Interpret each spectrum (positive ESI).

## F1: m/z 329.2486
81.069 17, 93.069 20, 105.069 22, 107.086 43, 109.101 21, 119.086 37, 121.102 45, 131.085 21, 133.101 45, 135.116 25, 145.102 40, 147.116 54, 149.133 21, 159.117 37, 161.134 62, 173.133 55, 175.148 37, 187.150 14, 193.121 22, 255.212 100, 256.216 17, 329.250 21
Ion formula C22H33O2+; adduct and structure open. RT 332 s.
Annotated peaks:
  81.069 C6H9+
  93.069 C7H9+
  105.069 C8H9+
  107.086 C8H11+
  109.101 C8H13+
  119.086 C9H11+
  121.102 C9H13+
  133.101 C10H13+ loss of C12H20O2
  135.116 C10H15+ loss of C12H18O2
  145.102 C11H13+ loss of C11H20O2
  147.116 C11H15+ loss of C11H18O2
  149.133 C11H17+ loss of C11H16O2
  159.117 C12H15+ loss of C10H18O2
  173.133 C13H17+ loss of C9H16O2
  175.148 C13H19+ loss of C9H14O2
  255.212 C19H27+ loss of C3H6O2
  329.250 C22H33O2+ (precursor)

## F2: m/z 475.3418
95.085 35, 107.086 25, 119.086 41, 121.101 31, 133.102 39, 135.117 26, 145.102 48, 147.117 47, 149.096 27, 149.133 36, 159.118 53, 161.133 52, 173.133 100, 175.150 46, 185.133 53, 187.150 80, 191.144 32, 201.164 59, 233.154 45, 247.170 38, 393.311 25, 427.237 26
C29H47O5+; most likely C29H46O5 as [M+H]+. No structure assigned. Likely class: Prenol lipids. RT 353 s.
Annotated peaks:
  95.085 C7H11+
  107.086 C8H11+
  119.086 C9H11+
  121.101 C9H13+
  133.102 C10H13+
  135.117 C10H15+
  145.102 C11H13+
  147.117 C11H15+
  149.096 C10H13O+
  149.133 C11H17+
  159.118 C12H15+
  161.133 C12H17+
  173.133 C13H17+
  175.150 C13H19+
  185.133 C14H17+
  187.150 C14H19+
  191.144 C13H19O+
  201.164 C15H21+
  233.154 C15H21O2+
  247.170 C16H23O2+

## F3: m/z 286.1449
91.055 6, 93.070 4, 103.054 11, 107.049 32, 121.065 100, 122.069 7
Ion formula C17H20NO3+; adduct and structure open. RT 263 s.
Annotated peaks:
  91.055 C7H7+ loss of C10H13NO3
  93.070 C7H9+ loss of C10H11NO3
  103.054 C8H7+ loss of C9H13NO3
  107.049 C7H7O+ loss of C10H13NO2
  121.065 C8H9O+ loss of C9H11NO2

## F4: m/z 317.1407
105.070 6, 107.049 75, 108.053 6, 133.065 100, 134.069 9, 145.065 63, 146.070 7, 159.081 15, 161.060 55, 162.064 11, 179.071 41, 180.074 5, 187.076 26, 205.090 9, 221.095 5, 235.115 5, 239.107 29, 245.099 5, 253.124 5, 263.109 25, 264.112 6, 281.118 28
C18H21O5+; most likely C18H20O5 as [M+H]+. No structure assigned. RT 261 s.
Annotated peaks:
  105.070 C8H9+
  107.049 C7H7O+
  133.065 C9H9O+ loss of C9H12O4
  145.065 C10H9O+ loss of C8H12O4
  159.081 C11H11O+ loss of C7H10O4
  161.060 C10H9O2+ loss of C8H12O3
  179.071 C10H11O3+ loss of C8H10O2
  187.076 C12H11O2+ loss of C6H10O3
  221.095 C16H13O+ loss of C2H8O4
  239.107 C16H15O2+ loss of C2H6O3
  253.124 C17H17O2+ loss of CH2O2 + H2O
  263.109 C18H15O2+ loss of 3 H2O
  281.118 C18H17O3+ loss of 2 H2O

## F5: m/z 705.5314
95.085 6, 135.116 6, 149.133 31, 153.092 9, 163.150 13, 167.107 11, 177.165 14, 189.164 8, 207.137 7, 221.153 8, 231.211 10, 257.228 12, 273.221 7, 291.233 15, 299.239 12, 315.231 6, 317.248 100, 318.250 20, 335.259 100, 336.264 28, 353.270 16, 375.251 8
Ion formula C42H73O8+; adduct and structure open. RT 349 s.
Annotated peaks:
  95.085 C7H11+
  149.133 C11H17+
  153.092 C9H13O2+
  167.107 C10H15O2+
  177.165 C13H21+
  189.164 C14H21+
  207.137 C13H19O2+
  221.153 C14H21O2+
  231.211 C17H27+
  257.228 C19H29+
  273.221 C19H29O+
  291.233 C19H31O2+
  299.239 C21H31O+
  315.231 C21H31O2+
  317.248 C21H33O2+
  335.259 C21H35O3+
  353.270 C21H37O4+

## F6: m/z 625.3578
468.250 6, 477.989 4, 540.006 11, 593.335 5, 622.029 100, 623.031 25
Not annotated. RT 295 s.

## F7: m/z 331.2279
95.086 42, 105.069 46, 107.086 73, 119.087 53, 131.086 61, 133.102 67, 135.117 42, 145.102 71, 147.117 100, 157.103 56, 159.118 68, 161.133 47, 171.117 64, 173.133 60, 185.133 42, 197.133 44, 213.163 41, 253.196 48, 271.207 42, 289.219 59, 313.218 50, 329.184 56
Ion formula C21H31O3+; adduct and structure open. RT 306 s.
Annotated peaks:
  95.086 C7H11+
  105.069 C8H9+
  107.086 C8H11+
  119.087 C9H11+
  131.086 C10H11+
  133.102 C10H13+ loss of C11H18O3
  135.117 C10H15+ loss of C11H16O3
  145.102 C11H13+ loss of C10H18O3
  147.117 C11H15+ loss of C10H16O3
  159.118 C12H15+ loss of C9H16O3
  161.133 C12H17+ loss of C9H14O3
  171.117 C13H15+ loss of C8H16O3
  173.133 C13H17+ loss of C8H14O3
  185.133 C14H17+ loss of C7H14O3
  197.133 C15H17+ loss of C6H14O3
  213.163 C16H21+ loss of C5H10O3
  253.196 C19H25+ loss of C2H6O3
  271.207 C19H27O+ loss of C2H4O2
  313.218 C21H29O2+ loss of H2O

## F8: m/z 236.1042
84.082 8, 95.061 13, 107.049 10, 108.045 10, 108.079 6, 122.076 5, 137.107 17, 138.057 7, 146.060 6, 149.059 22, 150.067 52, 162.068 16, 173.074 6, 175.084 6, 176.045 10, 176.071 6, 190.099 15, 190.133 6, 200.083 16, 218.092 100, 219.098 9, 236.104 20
C11H14N3O3+; most likely C11H13N3O3 as [M+H]+. No structure assigned. RT 201 s.
Annotated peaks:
  95.061 C5H7N2+ loss of C6H7NO3
  107.049 C7H7O+ loss of C4H7N3O2
  108.045 C6H6NO+ loss of C5H8N2O2
  137.107 C8H13N2+ loss of C3HNO3
  146.060 C9H8NO+ loss of C2H6N2O2
  149.059 C7H7N3O+•
  150.067 C7H8N3O+ loss of C4H6O2
  162.068 C10H10O2+•
  176.045 C8H6N3O2+ loss of C3H8O
  176.071 C10H10NO2+ loss of CH4N2O
  190.099 C10H12N3O+ loss of CH2O2
  200.083 C11H10N3O+ loss of 2 H2O
  218.092 C11H12N3O2+ loss of H2O
  236.104 C11H14N3O3+ (precursor)
Candidates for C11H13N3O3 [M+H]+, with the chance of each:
  O=C(O)CCCNc1nc2ccc(O)cc2[nH]1 (in silico) 0.18
  not listed 0.82

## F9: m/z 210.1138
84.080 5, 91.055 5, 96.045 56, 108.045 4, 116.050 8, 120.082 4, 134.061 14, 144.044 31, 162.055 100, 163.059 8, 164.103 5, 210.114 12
Ion formula C11H16NO3+; adduct and structure open. RT 210 s.
Annotated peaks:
  84.080 C5H10N+ loss of C6H6O3
  91.055 C7H7+ loss of C4H9NO3
  96.045 C5H6NO+ loss of C6H10O2
  108.045 C6H6NO+ loss of C5H10O2
  116.050 C8H6N+ loss of C3H10O3
  134.061 C8H8NO+ loss of C3H8O2
  144.044 C9H6NO+ loss of C2H10O2
  162.055 C9H8NO2+ loss of C2H8O
  210.114 C11H16NO3+ (precursor)

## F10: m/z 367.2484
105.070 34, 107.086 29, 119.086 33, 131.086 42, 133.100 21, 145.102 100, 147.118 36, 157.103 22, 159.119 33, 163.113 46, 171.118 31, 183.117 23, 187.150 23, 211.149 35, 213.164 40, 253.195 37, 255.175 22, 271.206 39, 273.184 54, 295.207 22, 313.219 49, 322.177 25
C21H35O5+; most likely C21H34O5 as [M+H]+. No structure assigned. RT 283 s.
Annotated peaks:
  105.070 C8H9+
  107.086 C8H11+
  119.086 C9H11+
  131.086 C10H11+
  145.102 C11H13+
  147.118 C11H15+
  163.113 C11H15O+
  171.118 C13H15+ loss of C8H20O5
  183.117 C14H15+ loss of C7H20O5
  187.150 C14H19+ loss of C7H16O5
  253.195 C19H25+ loss of C2H10O5
  255.175 C18H23O+ loss of C3H12O4
  271.206 C19H27O+ loss of C2H8O4
  273.184 C18H25O2+ loss of C3H10O3
  295.207 C21H27O+ loss of H8O4
  313.219 C21H29O2+ loss of 3 H2O
Candidates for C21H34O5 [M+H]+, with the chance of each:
  CC12CCC(O)CC1CCC1C2C(O)CC2(C)C1CCC2(O)C(=O)CO 0.28
  CC(=O)C1C(O)CC2C3CC(O)C4(O)CC(O)CCC4(C)C3CCC21C 0.04
  CC(=O)C1(O)C(O)CC2C3CC(O)C4CC(O)CCC4(C)C3CCC21C (in silico) 0.03
  not listed 0.65

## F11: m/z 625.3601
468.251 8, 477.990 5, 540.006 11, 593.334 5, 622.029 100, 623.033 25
Not annotated. RT 290 s.

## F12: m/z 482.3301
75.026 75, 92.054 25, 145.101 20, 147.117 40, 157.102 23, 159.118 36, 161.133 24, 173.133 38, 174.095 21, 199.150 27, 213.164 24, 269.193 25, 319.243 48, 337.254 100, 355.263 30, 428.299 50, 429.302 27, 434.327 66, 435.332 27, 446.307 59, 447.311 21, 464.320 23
C27H48NO4S+; most likely C27H47NO4S as [M+H]+. No structure assigned. Likely class: Steroids and steroid derivatives. RT 337 s.
Annotated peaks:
  75.026 C3H7S+
  92.054 C3H10NS+
  145.101 C11H13+
  147.117 C11H15+
  157.102 C12H13+
  159.118 C12H15+
  161.133 C12H17+
  173.133 C13H17+
  174.095 C8H16NOS+
  213.164 C16H21+
  269.193 C16H29OS+
  319.243 C24H31+ loss of C3H17NO4S
  337.254 C24H33O+ loss of C3H15NO3S
  355.263 C24H35O2+ loss of C3H13NO2S
  428.299 C27H42NOS+ loss of 3 H2O
  429.302 C24H45O4S+ loss of C3H3N
  434.327 C26H44NO4+ loss of CH4S
  446.307 C27H44NO2S+ loss of 2 H2O
  464.320 C27H46NO3S+ loss of H2O
Candidates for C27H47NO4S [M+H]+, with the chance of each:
  CSCCNC(=O)CCC(C)C1CCC2C3C(O)C(O)C4CC(O)CCC4(C)C3CCC12C 0.47
  CSCCNC(=O)CCC(C)C1CCC2C3C(O)CC4CC(O)CCC4(C)C3CC(O)C12C 0.06
  not listed 0.47

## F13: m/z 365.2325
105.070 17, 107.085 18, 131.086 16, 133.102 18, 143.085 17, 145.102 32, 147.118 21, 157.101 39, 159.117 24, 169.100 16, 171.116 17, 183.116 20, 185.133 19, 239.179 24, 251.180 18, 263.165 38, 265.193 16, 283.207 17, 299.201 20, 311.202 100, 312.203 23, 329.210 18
C21H33O5+; most likely C21H32O5 as [M+H]+. No structure assigned. RT 252 s.
Annotated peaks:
  105.070 C8H9+
  107.085 C8H11+
  131.086 C10H11+
  133.102 C10H13+
  143.085 C11H11+
  145.102 C11H13+
  147.118 C11H15+
  157.101 C12H13+
  159.117 C12H15+
  171.116 C13H15+ loss of C8H18O5
  183.116 C14H15+ loss of C7H18O5
  185.133 C14H17+ loss of C7H16O5
  239.179 C18H23+ loss of C3H10O5
  251.180 C19H23+ loss of C2H10O5
  263.165 C16H23O3+ loss of C5H10O2
  283.207 C20H27O+ loss of CH6O4
  299.201 C20H27O2+ loss of CH6O3
  311.202 C21H27O2+ loss of 3 H2O
  329.210 C21H29O3+ loss of 2 H2O
Candidates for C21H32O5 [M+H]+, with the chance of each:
  Tetrahydrocortisone, CC12CCC(O)CC1CCC1C2C(=O)CC2(C)C1CCC2(O)C(=O)CO 0.49
  3a,11b,21-Trihydroxy-20-oxo-5b-pregnan-18-al, CC12CCC(O)CC1CCC1C2C(O)CC2(C=O)C(C(=O)CO)CCC12 0.23
  Tetrahydroaldosterone, CC12CCC(O)CC1CCC1C2C2CC3(C(O)O2)C(C(=O)CO)CCC13 0.09
  not listed 0.19

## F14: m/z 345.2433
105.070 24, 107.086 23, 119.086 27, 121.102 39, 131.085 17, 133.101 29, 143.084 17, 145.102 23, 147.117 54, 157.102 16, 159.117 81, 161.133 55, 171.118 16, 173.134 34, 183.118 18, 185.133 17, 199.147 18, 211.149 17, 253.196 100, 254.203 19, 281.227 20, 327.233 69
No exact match. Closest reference: 3-alpha-7-beta-12-keto, CC(CCC(=O)O)C1CCC2C3C(O)CC4CC(O)CCC4(C)C3CC(=O)C12C ([M+H-2H2O]+ 371.2581), shifted by -26.0157 (-C2H2). Ion formula C22H33O3+. Treat the relationship as a lead only. RT 303 s.
Annotated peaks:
  105.070 C8H9+
  107.086 C8H11+
  119.086 C9H11+
  121.102 C9H13+
  133.101 C10H13+
  145.102 C11H13+
  147.117 C11H15+ loss of C11H18O3
  157.102 C12H13+ loss of C10H20O3
  159.117 C12H15+ loss of C10H18O3
  161.133 C12H17+ loss of C10H16O3
  171.118 C13H15+ loss of C9H18O3
  173.134 C13H17+ loss of C9H16O3
  183.118 C14H15+ loss of C8H18O3
  185.133 C14H17+ loss of C8H16O3
  211.149 C16H19+ loss of C6H14O3
  253.196 C19H25+ loss of C3H8O3
  281.227 C21H29+ loss of CH2O2 + H2O
  327.233 C22H31O2+ loss of H2O

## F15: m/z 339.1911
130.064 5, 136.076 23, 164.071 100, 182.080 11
No annotation. RT 272 s.

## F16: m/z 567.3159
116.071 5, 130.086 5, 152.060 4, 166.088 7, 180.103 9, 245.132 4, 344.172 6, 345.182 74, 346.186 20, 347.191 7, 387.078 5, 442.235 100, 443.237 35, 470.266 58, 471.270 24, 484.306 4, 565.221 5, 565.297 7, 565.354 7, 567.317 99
Not annotated. RT 274 s.

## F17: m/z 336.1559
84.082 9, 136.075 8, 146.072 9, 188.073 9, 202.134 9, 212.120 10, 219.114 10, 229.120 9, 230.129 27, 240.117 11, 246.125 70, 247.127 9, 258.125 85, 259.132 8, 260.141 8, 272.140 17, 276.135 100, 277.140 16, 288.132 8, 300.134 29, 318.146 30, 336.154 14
C16H22N3O5+; most likely C16H21N3O5 as [M+H]+. No structure assigned. RT 207 s.
Annotated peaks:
  84.082 C5H10N+
  136.075 C8H10NO+
  146.072 C8H8N3+ loss of C8H14O5
  202.134 C12H16N3+ loss of C4H6O5
  219.114 C12H15N2O2+ loss of C4H7NO3
  229.120 C10H17N2O4+ loss of C6H5NO
  230.129 C13H16N3O+ loss of C3H6O4
  246.125 C13H16N3O2+ loss of C3H6O3
  258.125 C14H16N3O2+ loss of C2H6O3
  260.141 C14H18N3O2+ loss of C2H4O3
  272.140 C15H18N3O2+ loss of CH2O2 + H2O
  276.135 C14H18N3O3+ loss of C2H4O2
  300.134 C16H18N3O3+ loss of 2 H2O
  318.146 C16H20N3O4+ loss of H2O
  336.154 C16H22N3O5+ (precursor)

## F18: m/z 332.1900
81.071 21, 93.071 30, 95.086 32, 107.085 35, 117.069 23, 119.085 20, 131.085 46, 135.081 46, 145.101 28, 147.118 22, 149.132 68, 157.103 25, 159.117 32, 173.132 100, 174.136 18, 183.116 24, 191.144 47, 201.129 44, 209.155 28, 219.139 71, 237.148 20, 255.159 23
Ion formula C16H30NO4S+; adduct and structure open. RT 288 s.
Annotated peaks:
  81.071 C6H9+
  93.071 C7H9+
  95.086 C7H11+
  107.085 C8H11+
  119.085 C9H11+
  131.085 C10H11+
  135.081 C9H11O+ loss of C7H19NO3S
  145.101 C11H13+ loss of C5H17NO4S
  147.118 C11H15+ loss of C5H15NO4S
  149.132 C11H17+ loss of C5H13NO4S
  157.103 C12H13+ loss of C4H17NO4S
  159.117 C12H15+ loss of C4H15NO4S
  173.132 C13H17+ loss of C3H13NO4S
  183.116 C14H15+ loss of C2H15NO4S
  191.144 C13H19O+ loss of C3H11NO3S
  201.129 C14H17O+ loss of C2H13NO3S
  209.155 C13H21O2+ loss of C3H9NO2S
  219.139 C14H19O2+ loss of C2H11NO2S
  237.148 C14H21O3+ loss of C2H9NOS
  255.159 C14H23O4+ loss of C2H7NS

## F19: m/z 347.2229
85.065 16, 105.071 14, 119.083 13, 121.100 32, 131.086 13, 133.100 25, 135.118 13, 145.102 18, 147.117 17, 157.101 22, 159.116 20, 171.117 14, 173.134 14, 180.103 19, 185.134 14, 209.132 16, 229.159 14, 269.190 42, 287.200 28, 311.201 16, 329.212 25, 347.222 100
C21H31O4+; most likely C21H30O4 as [M+H]+. No structure assigned. RT 322 s.
Annotated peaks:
  85.065 C5H9O+
  121.100 C9H13+
  131.086 C10H11+
  135.118 C10H15+
  145.102 C11H13+
  147.117 C11H15+
  157.101 C12H13+ loss of C9H18O4
  159.116 C12H15+ loss of C9H16O4
  171.117 C13H15+ loss of C8H16O4
  173.134 C13H17+ loss of C8H14O4
  185.134 C14H17+ loss of C7H14O4
  229.159 C16H21O+ loss of C5H10O3
  269.190 C19H25O+ loss of C2H6O3
  287.200 C19H27O2+ loss of C2H4O2
  311.201 C21H27O2+ loss of 2 H2O
  329.212 C21H29O3+ loss of H2O
  347.222 C21H31O4+ (precursor)
Candidates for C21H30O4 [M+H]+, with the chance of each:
  17alpha-hydroxy-5alpha-pregnan-3,11,20-trione, CC(=O)C1(O)CCC2C3CCC4CC(=O)CCC4(C)C3C(=O)CC21C 0.20
  21-hydroxy-5beta-pregnane-3,11,20-trione, CC12CC(=O)C3C(CCC4CC(=O)CCC43C)C1CCC2C(=O)CO 0.15
  CC(=O)C1CCC2C3CC(=O)C4CC(=O)C(O)CC4(C)C3CCC12C 0.06
  CC(=O)OC1CCC2(C)C3CCC4(C)C(=O)CCC4C3CC3OC32C1 0.04
  CC(=O)OC1CCC2(C)C(CCC3C4CCC(=O)C4(C)CC(=O)C32)C1 0.04
  not listed 0.51

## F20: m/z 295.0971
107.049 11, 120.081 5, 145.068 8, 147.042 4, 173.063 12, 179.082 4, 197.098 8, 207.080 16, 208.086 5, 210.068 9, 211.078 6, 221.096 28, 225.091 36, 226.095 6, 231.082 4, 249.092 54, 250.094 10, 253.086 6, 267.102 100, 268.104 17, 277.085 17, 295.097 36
Ion formula C18H15O4+; adduct and structure open. RT 267 s.
Annotated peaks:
  107.049 C7H7O+ loss of C11H8O3
  207.080 C15H11O+ loss of C3H4O3
  221.096 C16H13O+ loss of C2H2O3
  225.091 C15H13O2+ loss of C3H2O2
  231.082 C17H11O+ loss of CH2O2 + H2O
  249.092 C17H13O2+ loss of CH2O2
  253.086 C16H13O3+ loss of C2H2O
  267.102 C17H15O3+ loss of CO
  277.085 C18H13O3+ loss of H2O
  295.097 C18H15O4+ (precursor)

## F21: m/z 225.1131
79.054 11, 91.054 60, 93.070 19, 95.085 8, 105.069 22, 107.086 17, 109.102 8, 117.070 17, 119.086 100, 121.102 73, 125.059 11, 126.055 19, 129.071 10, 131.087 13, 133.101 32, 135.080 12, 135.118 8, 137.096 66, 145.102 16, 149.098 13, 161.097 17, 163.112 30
Ion formula C12H17O4+; adduct and structure open. RT 241 s.
Annotated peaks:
  79.054 C6H7+ loss of C6H10O4
  91.054 C7H7+ loss of C5H10O4
  93.070 C7H9+ loss of C5H8O4
  95.085 C7H11+ loss of C5H6O4
  105.069 C8H9+ loss of C4H8O4
  107.086 C8H11+ loss of C4H6O4
  109.102 C8H13+ loss of C4H4O4
  117.070 C9H9+ loss of C3H8O4
  119.086 C9H11+ loss of C3H6O4
  121.102 C9H13+ loss of C3H4O4
  125.059 C7H9O2+ loss of C5H8O2
  129.071 C10H9+ loss of C2H8O4
  133.101 C10H13+ loss of C2H4O4
  135.080 C9H11O+ loss of C3H6O3
  135.118 C10H15+ loss of C2H2O4
  137.096 C9H13O+ loss of C3H4O3
  145.102 C11H13+ loss of CH4O4
  161.097 C11H13O+ loss of CH2O2 + H2O
  163.112 C11H15O+ loss of CH2O3

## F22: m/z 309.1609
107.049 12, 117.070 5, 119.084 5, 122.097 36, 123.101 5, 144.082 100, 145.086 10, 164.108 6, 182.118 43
C19H21N2O2+; most likely C19H20N2O2 as [M+H]+. No structure assigned. RT 311 s.
Annotated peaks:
  107.049 C7H7O+
  117.070 C9H9+ loss of C10H12N2O2
  122.097 C8H12N+ loss of C11H9NO2
  144.082 C10H10N+ loss of C9H11NO2
  164.108 C10H14NO+ loss of C9H7NO
  182.118 C10H16NO2+ loss of C9H5N
Candidates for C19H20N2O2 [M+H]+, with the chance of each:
  3-(4-hydroxyphenyl)-N-[2-(1H-indol-3-yl)ethyl]propanamide, O=C(CCc1ccc(O)cc1)NCCc1c[nH]c2ccccc12 (in silico) 0.17
  not listed 0.83

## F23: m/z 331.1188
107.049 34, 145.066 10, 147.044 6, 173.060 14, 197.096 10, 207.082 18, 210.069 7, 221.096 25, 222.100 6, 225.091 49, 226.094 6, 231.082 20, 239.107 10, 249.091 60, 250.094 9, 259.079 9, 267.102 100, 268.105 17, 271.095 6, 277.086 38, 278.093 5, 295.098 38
C18H19O6+; most likely C18H18O6 as [M+H]+. No structure assigned. RT 269 s.
Annotated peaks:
  107.049 C7H7O+
  145.066 C10H9O+ loss of C8H10O5
  147.044 C9H7O2+ loss of C9H12O4
  173.060 C11H9O2+ loss of C7H10O4
  197.096 C14H13O+ loss of C4H6O5
  207.082 C15H11O+ loss of C3H8O5
  221.096 C16H13O+ loss of C2H6O5
  225.091 C15H13O2+ loss of C3H6O4
  231.082 C17H11O+ loss of CH8O5
  239.107 C16H15O2+ loss of C2H4O4
  249.091 C17H13O2+ loss of CH6O4
  267.102 C17H15O3+ loss of CH2O2 + H2O
  271.095 C16H15O4+ loss of C2H4O2
  277.086 C18H13O3+ loss of 3 H2O
  295.098 C18H15O4+ loss of 2 H2O

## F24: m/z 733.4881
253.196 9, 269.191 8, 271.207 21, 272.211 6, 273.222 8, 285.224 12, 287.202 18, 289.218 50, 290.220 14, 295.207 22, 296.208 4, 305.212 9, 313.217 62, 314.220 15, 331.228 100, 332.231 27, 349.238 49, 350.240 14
Ion formula C42H69O10+; adduct and structure open. RT 307 s.
Annotated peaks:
  253.196 C19H25+
  269.191 C19H25O+
  271.207 C19H27O+
  273.222 C19H29O+
  285.224 C20H29O+
  287.202 C19H27O2+
  289.218 C19H29O2+
  295.207 C21H27O+
  305.212 C19H29O3+
  313.217 C21H29O2+
  331.228 C21H31O3+
  349.238 C21H33O4+

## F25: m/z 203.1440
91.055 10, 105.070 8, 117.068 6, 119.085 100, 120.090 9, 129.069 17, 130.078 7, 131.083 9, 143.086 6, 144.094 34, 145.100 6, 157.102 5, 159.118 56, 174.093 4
Ion formula C14H19O+; adduct and structure open. RT 249 s.
Annotated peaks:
  91.055 C7H7+ loss of C7H12O
  105.070 C8H9+ loss of C6H10O
  119.085 C9H11+ loss of C5H8O
  129.069 C10H9+ loss of C4H10O
  143.086 C11H11+ loss of C3H8O
  144.094 C11H12+•
  157.102 C12H13+ loss of C2H6O
  159.118 C12H15+ loss of C2H4O

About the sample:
Source: Rattus norvegicus
Instrument: impact
Preparation in this study: Cecal contents weighed and extracted with added solvent in deep-well plate; C18 reversed-phase UHPLC, Bruker maXis Impact, positive mode LC-MS/MS.
Method: C18 reversed-phase UHPLC, positive mode, Bruker maXis Impact
Material: cecal content
